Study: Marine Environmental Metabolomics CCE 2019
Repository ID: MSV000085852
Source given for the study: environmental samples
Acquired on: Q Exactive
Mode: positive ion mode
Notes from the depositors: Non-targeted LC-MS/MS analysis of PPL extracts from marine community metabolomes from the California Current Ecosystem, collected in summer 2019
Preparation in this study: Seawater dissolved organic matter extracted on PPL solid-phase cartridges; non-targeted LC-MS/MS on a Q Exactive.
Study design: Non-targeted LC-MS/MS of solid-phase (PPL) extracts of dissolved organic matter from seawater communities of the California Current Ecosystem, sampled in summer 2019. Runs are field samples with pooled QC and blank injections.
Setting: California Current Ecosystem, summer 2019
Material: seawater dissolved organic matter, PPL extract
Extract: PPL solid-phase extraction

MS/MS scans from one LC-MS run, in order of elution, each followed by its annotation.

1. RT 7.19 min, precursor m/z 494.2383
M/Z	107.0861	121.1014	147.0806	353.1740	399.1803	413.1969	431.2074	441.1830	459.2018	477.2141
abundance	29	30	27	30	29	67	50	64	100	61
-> C25H36NO9+; most likely C25H32O9 as [M+NH4]+. No structure assigned.
Peak formulas, by exact mass: m/z 107.0861 C8H11+; m/z 121.1014 C9H13+; m/z 147.0806 C10H11O+; m/z 399.1803 C23H27O6+ (C2H9NO3 lost); m/z 413.1969 C24H29O6+ (CH7NO3 lost); m/z 431.2074 C24H31O7+ (CH5NO2 lost); m/z 459.2018 C25H31O8+ (H2O + NH3 lost); m/z 477.2141 C25H33O9+ (NH3 lost)

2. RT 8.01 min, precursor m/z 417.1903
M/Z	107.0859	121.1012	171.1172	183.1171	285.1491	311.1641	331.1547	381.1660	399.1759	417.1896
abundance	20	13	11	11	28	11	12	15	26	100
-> The ion is C23H29O7+.
Peak formulas, by exact mass: m/z 107.0859 C8H11+; m/z 121.1012 C9H13+; m/z 171.1172 C13H15+; m/z 183.1171 C14H15+; m/z 285.1491 C18H21O3+ (C5H8O4 lost); m/z 331.1547 C19H23O5+ (C4H6O2 lost); m/z 417.1896 precursor

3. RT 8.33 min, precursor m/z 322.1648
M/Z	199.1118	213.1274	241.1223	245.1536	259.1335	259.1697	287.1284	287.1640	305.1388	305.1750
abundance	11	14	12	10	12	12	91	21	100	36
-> C17H24NO5+; most likely C17H20O5 as [M+NH4]+. No structure assigned.
Peak formulas, by exact mass: m/z 199.1118 C14H15O+ (C3H9NO4 lost); m/z 213.1274 C15H17O+ (C2H7NO4 lost); m/z 241.1223 C16H17O2+ (CH7NO3 lost); m/z 245.1536 C16H21O2+ (CH3NO3 lost); m/z 259.1335 C16H19O3+ (CH5NO2 lost); m/z 287.1284 C17H19O4+ (H2O + NH3 lost); m/z 305.1388 C17H21O5+ (NH3 lost)

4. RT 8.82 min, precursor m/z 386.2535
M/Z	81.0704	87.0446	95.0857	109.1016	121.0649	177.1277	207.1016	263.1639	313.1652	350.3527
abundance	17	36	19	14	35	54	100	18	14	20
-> The ion is C20H36NO6+.
Peak formulas, by exact mass: m/z 81.0704 C6H9+; m/z 87.0446 C4H7O2+; m/z 95.0857 C7H11+; m/z 109.1016 C8H13+; m/z 121.0649 C8H9O+; m/z 177.1277 C12H17O+; m/z 207.1016 C12H15O3+ (C8H21NO3 lost); m/z 313.1652 C16H25O6+ (C4H11N lost)
Chance of each structure for C20H32O6 [M+NH4]+: Platenolide A, CCC1CC(C)C(=O)C=CC=CCC(C)OC(=O)CC(O)C(OC)C1O: 10%; not listed: 90%

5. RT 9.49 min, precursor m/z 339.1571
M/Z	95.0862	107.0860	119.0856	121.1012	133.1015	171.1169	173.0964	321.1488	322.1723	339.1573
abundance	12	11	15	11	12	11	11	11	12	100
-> The ion is C19H24NaO4+. Another ion of the same compound would help confirm this.
Peak formulas, by exact mass: m/z 95.0862 C7H11+; m/z 107.0860 C8H11+; m/z 119.0856 C9H11+; m/z 121.1012 C9H13+; m/z 133.1015 C10H13+; m/z 171.1169 C13H15+ (C6H9NaO4 lost); m/z 339.1573 precursor

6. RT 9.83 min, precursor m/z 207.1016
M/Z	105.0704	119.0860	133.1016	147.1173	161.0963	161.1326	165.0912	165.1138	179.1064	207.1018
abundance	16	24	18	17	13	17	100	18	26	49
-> The ion is C12H15O3+.
Peak formulas, by exact mass: m/z 105.0704 C8H9+ (C4H6O3 lost); m/z 119.0860 C9H11+ (C3H4O3 lost); m/z 133.1016 C10H13+ (C2H2O3 lost); m/z 161.0963 C11H13O+ (CH2O2 lost); m/z 165.0912 C10H13O2+ (C2H2O lost); m/z 179.1064 C11H15O2+ (CO lost); m/z 207.1018 precursor

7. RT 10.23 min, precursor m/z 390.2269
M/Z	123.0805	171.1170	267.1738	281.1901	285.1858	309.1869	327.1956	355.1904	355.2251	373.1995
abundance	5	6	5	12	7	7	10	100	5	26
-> C22H32NO5+; most likely C22H28O5 as [M+NH4]+. No structure assigned.
Peak formulas, by exact mass: m/z 123.0805 C8H11O+; m/z 171.1170 C13H15+; m/z 281.1901 C20H25O+ (C2H7NO4 lost); m/z 285.1858 C19H25O2+ (C3H7NO3 lost); m/z 309.1869 C21H25O2+ (CH7NO3 lost); m/z 327.1956 C21H27O3+ (CH5NO2 lost); m/z 355.1904 C22H27O4+ (H2O + NH3 lost)

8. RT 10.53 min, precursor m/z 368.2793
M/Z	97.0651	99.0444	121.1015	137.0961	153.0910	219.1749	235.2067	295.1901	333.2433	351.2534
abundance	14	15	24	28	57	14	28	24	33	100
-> The ion is C21H38NO4+.
Peak formulas, by exact mass: m/z 97.0651 C6H9O+; m/z 99.0444 C5H7O2+; m/z 121.1015 C9H13+; m/z 137.0961 C9H13O+; m/z 153.0910 C9H13O2+; m/z 219.1749 C15H23O+ (C6H15NO3 lost); m/z 235.2067 C16H27O+ (C5H11NO3 lost); m/z 333.2433 C21H33O3+ (H2O + NH3 lost); m/z 351.2534 C21H35O4+ (NH3 lost)

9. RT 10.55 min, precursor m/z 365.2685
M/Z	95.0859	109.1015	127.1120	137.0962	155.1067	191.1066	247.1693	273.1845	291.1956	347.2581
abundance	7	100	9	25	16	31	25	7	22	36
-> The ion is C22H37O4+.
Peak formulas, by exact mass: m/z 95.0859 C7H11+; m/z 109.1015 C8H13+; m/z 127.1120 C8H15O+; m/z 137.0962 C9H13O+; m/z 155.1067 C9H15O2+; m/z 191.1066 C12H15O2+ (C10H22O2 lost); m/z 247.1693 C16H23O2+ (C6H14O2 lost); m/z 291.1956 C18H27O3+ (C4H10O lost); m/z 347.2581 C22H35O3+ (H2O lost)

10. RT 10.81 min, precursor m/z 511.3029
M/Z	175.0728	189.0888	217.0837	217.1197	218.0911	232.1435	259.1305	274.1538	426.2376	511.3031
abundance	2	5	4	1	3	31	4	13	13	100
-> C29H44NaO6+; most likely C29H44O6 as [M+Na]+. No structure assigned. Another ion of the same compound would help confirm this.
Peak formulas, by exact mass: m/z 175.0728 C9H12NaO2+; m/z 189.0888 C10H14NaO2+; m/z 217.0837 C11H14NaO3+; m/z 217.1197 C12H18NaO2+; m/z 259.1305 C14H20NaO3+; m/z 426.2376 C24H35NaO5+•; m/z 511.3031 precursor

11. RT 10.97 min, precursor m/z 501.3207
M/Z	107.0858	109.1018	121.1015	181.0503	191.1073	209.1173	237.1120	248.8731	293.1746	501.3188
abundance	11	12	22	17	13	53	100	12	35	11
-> The ion is C30H45O6+.
Peak formulas, by exact mass: m/z 107.0858 C8H11+; m/z 109.1018 C8H13+; m/z 121.1015 C9H13+; m/z 181.0503 C9H9O4+; m/z 191.1073 C12H15O2+; m/z 209.1173 C12H17O3+; m/z 237.1120 C13H17O4+; m/z 501.3188 precursor

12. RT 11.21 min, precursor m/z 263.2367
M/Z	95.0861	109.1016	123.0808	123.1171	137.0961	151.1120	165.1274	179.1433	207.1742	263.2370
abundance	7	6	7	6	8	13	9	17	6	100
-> The ion is C18H31O+.
Peak formulas, by exact mass: m/z 95.0861 C7H11+ (C11H20O lost); m/z 109.1016 C8H13+ (C10H18O lost); m/z 123.0808 C8H11O+ (C10H20 lost); m/z 123.1171 C9H15+ (C9H16O lost); m/z 137.0961 C9H13O+ (C9H18 lost); m/z 151.1120 C10H15O+ (C8H16 lost); m/z 165.1274 C11H17O+ (C7H14 lost); m/z 179.1433 C12H19O+ (C6H12 lost); m/z 207.1742 C14H23O+ (C4H8 lost); m/z 263.2370 precursor
